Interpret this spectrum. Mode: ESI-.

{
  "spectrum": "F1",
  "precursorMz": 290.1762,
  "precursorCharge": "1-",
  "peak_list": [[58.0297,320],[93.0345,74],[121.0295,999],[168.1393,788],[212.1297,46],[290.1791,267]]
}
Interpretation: The ion is C17H24NO3-. Confidence 0.98. Energy setting: 27.5.
Peaks:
- 58.0297 = C2H4NO-
- 93.0345 = C6H5O- loss of C11H19NO2
- 121.0295 = C7H5O2- loss of C10H19NO
- 168.1393 = C10H18NO- loss of C7H6O2
- 212.1297 = C11H18NO3- loss of C6H6
- 290.1791 = precursor

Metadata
Organism listed for the study: Begonia cucullata
Acquired on: Q Exactive
Data set: Reference metabolome of Begonia cucullata, several tissues, redundant spectra removed
